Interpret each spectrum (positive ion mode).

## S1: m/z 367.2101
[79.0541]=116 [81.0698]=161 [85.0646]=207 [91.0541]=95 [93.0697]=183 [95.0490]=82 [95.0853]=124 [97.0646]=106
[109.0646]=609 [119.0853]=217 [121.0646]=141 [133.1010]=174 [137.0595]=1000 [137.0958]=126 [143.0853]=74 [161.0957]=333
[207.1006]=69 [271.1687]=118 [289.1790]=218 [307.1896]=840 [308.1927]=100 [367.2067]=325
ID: The ion is C20H31O6+. (p = 1.00). RT = 307 s.
Peak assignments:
- 79.0541 C6H7+
- 81.0698 C6H9+
- 85.0646 C5H9O+
- 91.0541 C7H7+
- 93.0697 C7H9+
- 95.0490 C6H7O+
- 95.0853 C7H11+
- 97.0646 C6H9O+
- 109.0646 C7H9O+
- 119.0853 C9H11+
- 121.0646 C8H9O+
- 133.1010 C10H13+
- 137.0595 C8H9O2+
- 137.0958 C9H13O+
- 143.0853 C11H11+
- 161.0957 C11H13O+
- 207.1006 C12H15O3+ (loss of C8H16O3)
- 271.1687 C18H23O2+ (loss of C2H8O4)
- 289.1790 C18H25O3+ (loss of C2H6O3)
- 307.1896 C18H27O4+ (loss of C2H4O2)
- 367.2067 C20H31O6+ precursor

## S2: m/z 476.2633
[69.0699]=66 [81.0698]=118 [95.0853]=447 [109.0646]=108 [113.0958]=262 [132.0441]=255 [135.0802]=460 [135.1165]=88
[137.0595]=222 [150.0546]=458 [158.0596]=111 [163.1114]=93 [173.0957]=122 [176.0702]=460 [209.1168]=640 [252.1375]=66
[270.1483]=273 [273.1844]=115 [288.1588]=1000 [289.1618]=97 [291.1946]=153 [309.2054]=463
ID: The ion is C26H38NO7+. (p = 0.94). RT = 339 s.
Peak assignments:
- 69.0699 C5H9+
- 81.0698 C6H9+
- 95.0853 C7H11+
- 109.0646 C7H9O+
- 113.0958 C7H13O+
- 132.0441 C8H6NO+
- 135.0802 C9H11O+
- 135.1165 C10H15+
- 137.0595 C8H9O2+
- 150.0546 C8H8NO2+
- 158.0596 C10H8NO+
- 163.1114 C11H15O+
- 173.0957 C12H13O+
- 176.0702 C10H10NO2+
- 209.1168 C12H17O3+
- 252.1375 C17H18NO+
- 270.1483 C17H20NO2+
- 273.1844 C18H25O2+
- 288.1588 C17H22NO3+ (loss of C9H16O4)
- 291.1946 C18H27O3+ (loss of C8H11NO4)
- 309.2054 C18H29O4+ (loss of C8H9NO3)

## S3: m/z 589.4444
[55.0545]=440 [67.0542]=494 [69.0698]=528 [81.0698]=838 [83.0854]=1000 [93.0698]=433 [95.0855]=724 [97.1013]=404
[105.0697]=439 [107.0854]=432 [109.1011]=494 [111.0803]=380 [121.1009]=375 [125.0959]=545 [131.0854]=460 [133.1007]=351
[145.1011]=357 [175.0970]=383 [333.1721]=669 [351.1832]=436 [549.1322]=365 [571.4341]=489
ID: The ion is C36H61O6+. (p = 0.95). RT = 307 s.
Peak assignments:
- 55.0545 C4H7+
- 67.0542 C5H7+
- 69.0698 C5H9+
- 81.0698 C6H9+
- 83.0854 C6H11+
- 93.0698 C7H9+
- 95.0855 C7H11+
- 97.1013 C7H13+
- 105.0697 C8H9+
- 107.0854 C8H11+
- 109.1011 C8H13+
- 111.0803 C7H11O+
- 125.0959 C8H13O+
- 131.0854 C10H11+
- 133.1007 C10H13+
- 145.1011 C11H13+
- 175.0970 C8H15O4+
- 571.4341 C36H59O5+ (loss of H2O)

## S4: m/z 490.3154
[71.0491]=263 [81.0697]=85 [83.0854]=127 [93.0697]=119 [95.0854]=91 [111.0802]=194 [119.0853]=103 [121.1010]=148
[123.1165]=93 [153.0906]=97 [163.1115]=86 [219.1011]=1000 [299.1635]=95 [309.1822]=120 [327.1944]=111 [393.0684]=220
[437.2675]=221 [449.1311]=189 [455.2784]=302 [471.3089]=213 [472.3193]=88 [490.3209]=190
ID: Likely formula C28H40O6 ([M+NH4]+, ion C28H44NO6+). (p = 0.93). RT = 311 s.
Peak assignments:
- 71.0491 C4H7O+
- 81.0697 C6H9+
- 83.0854 C6H11+
- 93.0697 C7H9+
- 95.0854 C7H11+
- 111.0802 C7H11O+
- 119.0853 C9H11+
- 123.1165 C9H15+
- 153.0906 C9H13O2+
- 163.1115 C11H15O+
- 219.1011 C13H15O3+
- 299.1635 C19H23O3+ (loss of C9H21NO3)
- 327.1944 C21H27O3+ (loss of C7H17NO3)
- 437.2675 C28H37O4+ (loss of 2 H2O + NH3)
- 455.2784 C28H39O5+ (loss of H2O + NH3)
- 490.3209 C28H44NO6+ precursor

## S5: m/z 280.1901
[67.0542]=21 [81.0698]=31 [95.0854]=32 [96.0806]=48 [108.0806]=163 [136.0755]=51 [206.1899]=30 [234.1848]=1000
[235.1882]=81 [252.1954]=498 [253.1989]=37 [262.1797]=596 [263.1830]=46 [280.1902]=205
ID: Likely formula C16H25NO3 ([M+H]+, ion C16H26NO3+). (p = 0.97). RT = 328 s.
Peak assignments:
- 96.0806 C6H10N+ (loss of C10H16O3)
- 108.0806 C7H10N+ (loss of C9H16O3)
- 136.0755 C8H10NO+ (loss of C8H16O2)
- 234.1848 C15H24NO+ (loss of CH2O2)
- 252.1954 C15H26NO2+ (loss of CO)
- 262.1797 C16H24NO2+ (loss of H2O)
- 280.1902 C16H26NO3+ precursor

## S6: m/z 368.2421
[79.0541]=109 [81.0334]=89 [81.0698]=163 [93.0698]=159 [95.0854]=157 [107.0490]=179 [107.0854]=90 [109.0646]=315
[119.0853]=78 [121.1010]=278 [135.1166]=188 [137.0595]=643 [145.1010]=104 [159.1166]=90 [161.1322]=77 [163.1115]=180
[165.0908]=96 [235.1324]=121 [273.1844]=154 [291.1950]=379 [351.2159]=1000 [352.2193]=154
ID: The ion is C20H34NO5+. (p = 0.99). RT = 344 s.
Peak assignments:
- 79.0541 C6H7+
- 81.0334 C5H5O+
- 81.0698 C6H9+
- 93.0698 C7H9+
- 95.0854 C7H11+
- 107.0490 C7H7O+
- 107.0854 C8H11+
- 109.0646 C7H9O+
- 119.0853 C9H11+
- 135.1166 C10H15+
- 137.0595 C8H9O2+
- 145.1010 C11H13+
- 159.1166 C12H15+
- 161.1322 C12H17+
- 163.1115 C11H15O+
- 165.0908 C10H13O2+
- 235.1324 C14H19O3+ (loss of C6H15NO2)
- 273.1844 C18H25O2+ (loss of C2H9NO3)
- 291.1950 C18H27O3+ (loss of C2H7NO2)
- 351.2159 C20H31O5+ (loss of NH3)

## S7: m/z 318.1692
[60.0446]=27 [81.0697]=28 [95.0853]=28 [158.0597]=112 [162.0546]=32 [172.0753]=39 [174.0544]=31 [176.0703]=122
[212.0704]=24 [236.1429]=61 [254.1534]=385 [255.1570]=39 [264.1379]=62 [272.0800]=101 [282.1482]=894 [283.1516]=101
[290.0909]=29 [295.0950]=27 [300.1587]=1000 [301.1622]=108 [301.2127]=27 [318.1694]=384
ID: The ion is C18H24NO4+. (p = 1.00). RT = 335 s.
Peak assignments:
- 158.0597 C10H8NO+ (loss of C8H16O3)
- 176.0703 C10H10NO2+ (loss of C8H14O2)
- 236.1429 C17H18N+ (loss of CH6O4)
- 254.1534 C17H20NO+ (loss of CH2O2 + H2O)
- 264.1379 C18H18NO+ (loss of 3 H2O)
- 282.1482 C18H20NO2+ (loss of 2 H2O)
- 300.1587 C18H22NO3+ (loss of H2O)
- 318.1694 C18H24NO4+ precursor

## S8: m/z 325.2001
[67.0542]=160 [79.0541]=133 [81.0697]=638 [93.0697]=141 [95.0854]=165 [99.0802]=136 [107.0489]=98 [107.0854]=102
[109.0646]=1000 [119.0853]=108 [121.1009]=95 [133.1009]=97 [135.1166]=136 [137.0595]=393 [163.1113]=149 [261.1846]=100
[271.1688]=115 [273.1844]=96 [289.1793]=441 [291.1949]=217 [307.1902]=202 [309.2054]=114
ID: The ion is C18H29O5+. (p = 1.00). RT = 308 s.
Peak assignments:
- 67.0542 C5H7+
- 79.0541 C6H7+
- 81.0697 C6H9+
- 93.0697 C7H9+
- 95.0854 C7H11+
- 99.0802 C6H11O+
- 107.0489 C7H7O+
- 107.0854 C8H11+
- 109.0646 C7H9O+
- 119.0853 C9H11+
- 133.1009 C10H13+ (loss of C8H16O5)
- 135.1166 C10H15+ (loss of C8H14O5)
- 137.0595 C8H9O2+ (loss of C10H20O3)
- 163.1113 C11H15O+ (loss of C7H14O4)
- 261.1846 C17H25O2+ (loss of CH2O2 + H2O)
- 271.1688 C18H23O2+ (loss of 3 H2O)
- 289.1793 C18H25O3+ (loss of 2 H2O)
- 307.1902 C18H27O4+ (loss of H2O)

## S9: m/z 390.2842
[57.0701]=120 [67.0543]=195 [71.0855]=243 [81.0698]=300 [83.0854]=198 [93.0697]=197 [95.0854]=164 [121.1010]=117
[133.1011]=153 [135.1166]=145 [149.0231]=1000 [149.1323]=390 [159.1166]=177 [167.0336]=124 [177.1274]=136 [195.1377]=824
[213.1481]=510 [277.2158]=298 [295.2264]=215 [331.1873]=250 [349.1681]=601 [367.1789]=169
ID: Likely formula C20H36O6 ([M+NH4]+, ion C20H40NO6+). (p = 0.97). RT = 322 s.
Peak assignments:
- 57.0701 C4H9+
- 67.0543 C5H7+
- 71.0855 C5H11+
- 81.0698 C6H9+
- 83.0854 C6H11+
- 93.0697 C7H9+
- 95.0854 C7H11+
- 133.1011 C10H13+
- 135.1166 C10H15+
- 149.0231 C8H5O3+
- 149.1323 C11H17+
- 159.1166 C12H15+
- 167.0336 C8H7O4+
- 177.1274 C12H17O+
- 195.1377 C12H19O2+ (loss of C8H21NO4)
- 213.1481 C12H21O3+ (loss of C8H19NO3)
- 277.2158 C18H29O2+ (loss of C2H11NO4)
- 295.2264 C18H31O3+ (loss of C2H9NO3)

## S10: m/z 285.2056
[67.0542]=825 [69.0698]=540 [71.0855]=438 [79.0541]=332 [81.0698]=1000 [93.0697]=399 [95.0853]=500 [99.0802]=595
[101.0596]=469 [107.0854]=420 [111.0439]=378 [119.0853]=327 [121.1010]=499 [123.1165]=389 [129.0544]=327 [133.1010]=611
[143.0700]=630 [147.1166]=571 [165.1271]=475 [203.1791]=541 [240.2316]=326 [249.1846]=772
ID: The ion is C16H29O4+. (p = 1.00). RT = 321 s.
Peak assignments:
- 67.0542 C5H7+
- 69.0698 C5H9+
- 71.0855 C5H11+
- 79.0541 C6H7+
- 81.0698 C6H9+
- 93.0697 C7H9+ (loss of C9H20O4)
- 95.0853 C7H11+ (loss of C9H18O4)
- 99.0802 C6H11O+ (loss of C10H18O3)
- 101.0596 C5H9O2+ (loss of C11H20O2)
- 107.0854 C8H11+ (loss of C8H18O4)
- 111.0439 C6H7O2+ (loss of C10H22O2)
- 119.0853 C9H11+ (loss of C7H18O4)
- 123.1165 C9H15+ (loss of C7H14O4)
- 129.0544 C6H9O3+ (loss of C10H20O)
- 133.1010 C10H13+ (loss of C6H16O4)
- 143.0700 C7H11O3+ (loss of C9H18O)
- 147.1166 C11H15+ (loss of C5H14O4)
- 165.1271 C11H17O+ (loss of C5H12O3)
- 203.1791 C15H23+ (loss of CH6O4)
- 249.1846 C16H25O2+ (loss of 2 H2O)

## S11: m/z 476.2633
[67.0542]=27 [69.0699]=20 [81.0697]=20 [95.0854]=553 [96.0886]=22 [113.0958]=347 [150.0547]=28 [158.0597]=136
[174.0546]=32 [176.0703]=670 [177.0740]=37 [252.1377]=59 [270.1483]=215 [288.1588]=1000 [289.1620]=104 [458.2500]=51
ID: Likely formula C26H37NO7 ([M+H]+, ion C26H38NO7+). (p = 0.82). RT = 307 s.
Peak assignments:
- 95.0854 C7H11+
- 113.0958 C7H13O+
- 158.0597 C10H8NO+
- 176.0703 C10H10NO2+
- 252.1377 C17H18NO+
- 270.1483 C17H20NO2+
- 288.1588 C17H22NO3+ (loss of C9H16O4)

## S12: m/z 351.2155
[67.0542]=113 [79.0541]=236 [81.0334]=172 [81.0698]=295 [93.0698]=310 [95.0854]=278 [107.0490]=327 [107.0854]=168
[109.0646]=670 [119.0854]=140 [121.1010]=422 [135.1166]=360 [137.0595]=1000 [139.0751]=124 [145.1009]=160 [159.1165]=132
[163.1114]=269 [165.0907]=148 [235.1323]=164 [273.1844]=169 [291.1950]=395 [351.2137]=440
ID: The ion is C20H31O5+. (p = 1.00). RT = 344 s.
Peak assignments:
- 67.0542 C5H7+
- 79.0541 C6H7+
- 81.0334 C5H5O+
- 81.0698 C6H9+
- 93.0698 C7H9+
- 95.0854 C7H11+
- 107.0490 C7H7O+
- 107.0854 C8H11+
- 109.0646 C7H9O+
- 119.0854 C9H11+
- 135.1166 C10H15+
- 137.0595 C8H9O2+
- 139.0751 C8H11O2+
- 145.1009 C11H13+
- 159.1165 C12H15+ (loss of C8H16O5)
- 163.1114 C11H15O+ (loss of C9H16O4)
- 165.0907 C10H13O2+ (loss of C10H18O3)
- 235.1323 C14H19O3+ (loss of C6H12O2)
- 273.1844 C18H25O2+ (loss of C2H6O3)
- 291.1950 C18H27O3+ (loss of C2H4O2)
- 351.2137 C20H31O5+ precursor

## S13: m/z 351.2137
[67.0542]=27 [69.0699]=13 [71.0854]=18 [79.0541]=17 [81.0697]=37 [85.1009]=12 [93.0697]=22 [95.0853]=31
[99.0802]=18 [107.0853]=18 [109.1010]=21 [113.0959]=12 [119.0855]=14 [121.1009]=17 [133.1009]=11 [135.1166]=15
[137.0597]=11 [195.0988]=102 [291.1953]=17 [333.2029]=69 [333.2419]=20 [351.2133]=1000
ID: Likely formula C18H32O5 ([M+Na]+, ion C18H32NaO5+). Likely class: Fatty Acyls. (p = 0.96). RT = 323 s.
Peak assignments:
- 67.0542 C5H7+
- 69.0699 C5H9+
- 71.0854 C5H11+
- 79.0541 C6H7+
- 81.0697 C6H9+
- 85.1009 C6H13+
- 93.0697 C7H9+
- 95.0853 C7H11+
- 99.0802 C6H11O+
- 107.0853 C8H11+
- 109.1010 C8H13+
- 113.0959 C7H13O+
- 119.0855 C9H11+
- 133.1009 C10H13+
- 135.1166 C10H15+
- 137.0597 C8H9O2+
- 195.0988 C9H16NaO3+ (loss of C9H16O2)
- 291.1953 C18H27O3+ (loss of H5NaO2)
- 333.2029 C18H30NaO4+ (loss of H2O)
- 351.2133 C18H32NaO5+ precursor

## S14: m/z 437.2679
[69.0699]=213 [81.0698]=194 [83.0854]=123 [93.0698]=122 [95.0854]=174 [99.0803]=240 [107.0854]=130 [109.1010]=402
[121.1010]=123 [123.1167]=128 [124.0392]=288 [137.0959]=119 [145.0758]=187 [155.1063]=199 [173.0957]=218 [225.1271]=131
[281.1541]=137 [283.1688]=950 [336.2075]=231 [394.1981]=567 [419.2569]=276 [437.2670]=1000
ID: The ion is C28H37O4+. This ion alone may not settle the call. (p = 0.91). RT = 322 s.
Peak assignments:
- 69.0699 C5H9+
- 81.0698 C6H9+
- 83.0854 C6H11+
- 93.0698 C7H9+
- 95.0854 C7H11+
- 99.0803 C6H11O+
- 107.0854 C8H11+
- 109.1010 C8H13+
- 123.1167 C9H15+
- 137.0959 C9H13O+
- 155.1063 C9H15O2+
- 173.0957 C12H13O+
- 225.1271 C16H17O+
- 281.1541 C19H21O2+ (loss of C9H16O2)
- 283.1688 C19H23O2+ (loss of C9H14O2)
- 336.2075 C23H28O2+•
- 419.2569 C28H35O3+ (loss of H2O)
- 437.2670 C28H37O4+ precursor

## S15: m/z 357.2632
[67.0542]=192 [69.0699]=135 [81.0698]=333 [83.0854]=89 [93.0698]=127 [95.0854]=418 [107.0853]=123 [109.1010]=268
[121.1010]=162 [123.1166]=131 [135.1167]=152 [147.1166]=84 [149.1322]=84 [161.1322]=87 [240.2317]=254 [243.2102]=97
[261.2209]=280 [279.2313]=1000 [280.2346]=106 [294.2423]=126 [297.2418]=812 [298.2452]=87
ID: The ion is C20H37O5+. (p = 1.00). RT = 327 s.
Peak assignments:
- 67.0542 C5H7+
- 69.0699 C5H9+
- 81.0698 C6H9+
- 83.0854 C6H11+
- 93.0698 C7H9+
- 95.0854 C7H11+
- 107.0853 C8H11+
- 109.1010 C8H13+
- 123.1166 C9H15+
- 135.1167 C10H15+
- 147.1166 C11H15+
- 149.1322 C11H17+
- 161.1322 C12H17+ (loss of C8H20O5)
- 243.2102 C18H27+ (loss of C2H10O5)
- 261.2209 C18H29O+ (loss of C2H8O4)
- 279.2313 C18H31O2+ (loss of C2H6O3)
- 297.2418 C18H33O3+ (loss of C2H4O2)

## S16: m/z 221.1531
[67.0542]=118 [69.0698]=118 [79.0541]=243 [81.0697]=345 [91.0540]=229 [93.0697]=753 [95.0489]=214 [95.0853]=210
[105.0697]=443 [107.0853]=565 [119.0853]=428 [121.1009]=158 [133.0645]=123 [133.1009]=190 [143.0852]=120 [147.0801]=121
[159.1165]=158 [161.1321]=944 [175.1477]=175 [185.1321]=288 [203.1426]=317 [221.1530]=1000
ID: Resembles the [M+H-H2O]+ spectrum of Walleminone (C=C1CC(O)C(O)C(C)C(=O)CC2C1CC2(C)C, m/z 235.1693); the precursor differs by -CH2. That gives C14H21O2+. The formula is firmer than the structure. RT = 312 s.
Peak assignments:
- 67.0542 C5H7+ (loss of C9H14O2)
- 69.0698 C5H9+ (loss of C9H12O2)
- 79.0541 C6H7+ (loss of C8H14O2)
- 81.0697 C6H9+ (loss of C8H12O2)
- 91.0540 C7H7+ (loss of C7H14O2)
- 93.0697 C7H9+ (loss of C7H12O2)
- 95.0489 C6H7O+ (loss of C8H14O)
- 95.0853 C7H11+ (loss of C7H10O2)
- 105.0697 C8H9+ (loss of C6H12O2)
- 107.0853 C8H11+ (loss of C6H10O2)
- 119.0853 C9H11+ (loss of C5H10O2)
- 133.0645 C9H9O+ (loss of C5H12O)
- 133.1009 C10H13+ (loss of C4H8O2)
- 143.0852 C11H11+ (loss of C3H10O2)
- 147.0801 C10H11O+ (loss of C4H10O)
- 159.1165 C12H15+ (loss of C2H6O2)
- 161.1321 C12H17+ (loss of C2H4O2)
- 175.1477 C13H19+ (loss of CH2O2)
- 185.1321 C14H17+ (loss of 2 H2O)
- 203.1426 C14H19O+ (loss of H2O)
- 221.1530 C14H21O2+ precursor

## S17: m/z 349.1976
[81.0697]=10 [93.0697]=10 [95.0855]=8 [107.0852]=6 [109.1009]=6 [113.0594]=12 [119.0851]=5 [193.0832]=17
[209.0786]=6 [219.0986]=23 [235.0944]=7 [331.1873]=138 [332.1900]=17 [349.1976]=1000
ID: Likely formula C18H30O5 ([M+Na]+, ion C18H30NaO5+). (p = 0.93). RT = 312 s.
Peak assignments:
- 81.0697 C6H9+
- 93.0697 C7H9+
- 95.0855 C7H11+
- 109.1009 C8H13+
- 113.0594 C6H9O2+
- 193.0832 C9H14NaO3+ (loss of C9H16O2)
- 209.0786 C9H14NaO4+ (loss of C9H16O)
- 219.0986 C11H16NaO3+ (loss of C7H14O2)
- 235.0944 C11H16NaO4+ (loss of C7H14O)
- 331.1873 C18H28NaO4+ (loss of H2O)
- 349.1976 C18H30NaO5+ precursor
Chance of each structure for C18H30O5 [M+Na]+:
- 0.07 2,3-dinor-15-F2t-IsoP, CCCCCC(O)C=CC1C(O)CC(O)C1CC=CCC(=O)O
- 0.03 16-D1c-PhytoP, CCC(O)C=CC1C(=O)CC(O)C1CCCCCCCC(=O)O
- 0.90 not listed

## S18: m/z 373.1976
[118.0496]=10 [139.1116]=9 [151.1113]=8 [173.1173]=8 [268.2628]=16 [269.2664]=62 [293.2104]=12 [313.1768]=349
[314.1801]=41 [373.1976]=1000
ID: Likely formula C20H30O5 ([M+Na]+, ion C20H30NaO5+). (p = 0.98). RT = 345 s.
Peak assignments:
- 313.1768 C18H26NaO3+ (loss of C2H4O2)
- 373.1976 C20H30NaO5+ precursor
Chance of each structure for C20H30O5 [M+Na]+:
- 0.09 CCC=CCC1C(=O)C=CC1(CCCCCCCC(=O)O)OC(C)=O
- 0.05 CCC=CCC1=C(CCCCC(CCC(=O)O)OC(C)=O)CCC1=O
- 0.86 not listed

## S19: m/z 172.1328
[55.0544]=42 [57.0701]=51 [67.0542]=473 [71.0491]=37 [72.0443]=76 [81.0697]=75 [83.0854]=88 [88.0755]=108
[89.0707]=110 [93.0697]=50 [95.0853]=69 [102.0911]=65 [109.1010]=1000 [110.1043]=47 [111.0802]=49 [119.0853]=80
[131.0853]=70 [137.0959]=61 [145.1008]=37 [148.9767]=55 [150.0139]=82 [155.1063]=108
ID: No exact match. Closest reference: FA 9:2 ([M+H]+ 155.1067), shifted by +17.0265 (+H3N). Ion formula C9H18NO2+. Treat the relationship as a lead only. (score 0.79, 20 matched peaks). RT = 317 s.
Peak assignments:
- 55.0544 C4H7+ (loss of C5H11NO2)
- 57.0701 C4H9+ (loss of C5H9NO2)
- 67.0542 C5H7+ (loss of C4H11NO2)
- 71.0491 C4H7O+ (loss of C5H11NO)
- 81.0697 C6H9+ (loss of C3H9NO2)
- 83.0854 C6H11+ (loss of C3H7NO2)
- 88.0755 C4H10NO+ (loss of C5H8O)
- 93.0697 C7H9+ (loss of C2H9NO2)
- 95.0853 C7H11+ (loss of C2H7NO2)
- 102.0911 C5H12NO+ (loss of C4H6O)
- 109.1010 C8H13+ (loss of CH5NO2)
- 111.0802 C7H11O+ (loss of C2H7NO)
- 119.0853 C9H11+ (loss of 2 H2O + NH3)
- 137.0959 C9H13O+ (loss of H2O + NH3)
- 155.1063 C9H15O2+ (loss of NH3)

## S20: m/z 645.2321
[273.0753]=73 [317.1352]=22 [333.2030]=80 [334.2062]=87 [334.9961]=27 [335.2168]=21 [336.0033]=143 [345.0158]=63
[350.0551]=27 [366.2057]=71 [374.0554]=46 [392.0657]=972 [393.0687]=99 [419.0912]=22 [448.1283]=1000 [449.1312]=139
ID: Unknown. RT = 325 s

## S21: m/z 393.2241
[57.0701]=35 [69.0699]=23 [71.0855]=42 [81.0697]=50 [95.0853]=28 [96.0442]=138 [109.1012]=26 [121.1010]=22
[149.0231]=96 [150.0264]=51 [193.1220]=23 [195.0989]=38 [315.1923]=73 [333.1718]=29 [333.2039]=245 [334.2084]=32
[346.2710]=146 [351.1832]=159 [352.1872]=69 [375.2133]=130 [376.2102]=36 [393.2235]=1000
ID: Likely formula C20H34O6 ([M+Na]+, ion C20H34NaO6+). (p = 0.95). RT = 319 s.
Peak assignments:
- 57.0701 C4H9+
- 69.0699 C5H9+
- 71.0855 C5H11+
- 81.0697 C6H9+
- 95.0853 C7H11+
- 109.1012 C8H13+
- 149.0231 C8H5O3+
- 193.1220 C12H17O2+
- 195.0989 C9H16NaO3+ (loss of C11H18O3)
- 315.1923 C18H28NaO3+ (loss of C2H6O3)
- 333.2039 C18H30NaO4+ (loss of C2H4O2)
- 375.2133 C20H32NaO5+ (loss of H2O)
- 393.2235 C20H34NaO6+ precursor

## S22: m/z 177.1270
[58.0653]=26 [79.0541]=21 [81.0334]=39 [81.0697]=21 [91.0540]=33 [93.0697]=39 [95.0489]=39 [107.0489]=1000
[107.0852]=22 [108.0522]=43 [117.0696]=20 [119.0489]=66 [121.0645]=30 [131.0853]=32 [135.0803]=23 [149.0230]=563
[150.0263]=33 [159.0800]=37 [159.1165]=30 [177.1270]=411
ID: The ion is C12H17O+. (p = 1.00). RT = 310 s.
Peak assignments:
- 107.0489 C7H7O+ (loss of C5H10)
- 119.0489 C8H7O+ (loss of C4H10)
- 177.1270 C12H17O+ precursor

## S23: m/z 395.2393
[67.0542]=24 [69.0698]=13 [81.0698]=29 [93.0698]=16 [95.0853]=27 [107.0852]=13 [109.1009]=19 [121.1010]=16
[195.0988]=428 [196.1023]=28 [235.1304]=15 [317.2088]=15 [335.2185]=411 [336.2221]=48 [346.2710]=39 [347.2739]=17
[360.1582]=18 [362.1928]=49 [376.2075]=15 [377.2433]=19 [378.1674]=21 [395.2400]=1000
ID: Likely formula C20H36O6 ([M+Na]+, ion C20H36NaO6+). (p = 0.96). RT = 329 s.
Peak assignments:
- 67.0542 C5H7+
- 81.0698 C6H9+
- 95.0853 C7H11+
- 109.1009 C8H13+
- 195.0988 C9H16NaO3+
- 335.2185 C18H32NaO4+ (loss of C2H4O2)
- 395.2400 C20H36NaO6+ precursor

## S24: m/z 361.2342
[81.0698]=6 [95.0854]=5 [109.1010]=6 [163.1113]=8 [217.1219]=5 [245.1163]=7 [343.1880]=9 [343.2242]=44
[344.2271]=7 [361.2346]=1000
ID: The ion is C20H34NaO4+. (p = 0.95). RT = 342 s.
Peak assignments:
- 81.0698 C6H9+
- 95.0854 C7H11+
- 109.1010 C8H13+
- 163.1113 C11H15O+ (loss of C9H19NaO3)
- 343.2242 C20H32NaO3+ (loss of H2O)
- 361.2346 C20H34NaO4+ precursor
Chance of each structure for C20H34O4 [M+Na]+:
- 0.10 11-Deoxy-PGE1, CCCCCC(O)C=CC1CCC(=O)C1CCCCCCC(=O)O
- 0.90 not listed

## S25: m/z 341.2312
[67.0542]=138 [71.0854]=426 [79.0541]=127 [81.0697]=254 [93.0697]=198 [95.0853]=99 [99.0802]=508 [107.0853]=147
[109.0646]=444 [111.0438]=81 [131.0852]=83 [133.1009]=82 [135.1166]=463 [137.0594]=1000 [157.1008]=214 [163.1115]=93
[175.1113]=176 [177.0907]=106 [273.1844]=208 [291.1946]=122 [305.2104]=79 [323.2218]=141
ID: The ion is C19H33O5+. (p = 1.00). RT = 311 s.
Peak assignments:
- 67.0542 C5H7+
- 71.0854 C5H11+
- 79.0541 C6H7+
- 81.0697 C6H9+
- 93.0697 C7H9+
- 95.0853 C7H11+
- 99.0802 C6H11O+
- 107.0853 C8H11+
- 109.0646 C7H9O+
- 111.0438 C6H7O2+
- 131.0852 C10H11+
- 133.1009 C10H13+
- 135.1166 C10H15+
- 137.0594 C8H9O2+
- 157.1008 C12H13+ (loss of C7H20O5)
- 163.1115 C11H15O+ (loss of C8H18O4)
- 175.1113 C12H15O+ (loss of C7H18O4)
- 177.0907 C11H13O2+ (loss of C8H20O3)
- 273.1844 C18H25O2+ (loss of CH8O3)
- 291.1946 C18H27O3+ (loss of CH6O2)
- 305.2104 C19H29O3+ (loss of 2 H2O)
- 323.2218 C19H31O4+ (loss of H2O)

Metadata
Organism: Alternaria
Instrument: Q Exactive
Method: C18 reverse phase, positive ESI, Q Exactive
Material: fungal culture extract
Time: 3 weeks
Extract: ethyl acetate
Data set: Chemical and Genetic Fungal Diversity
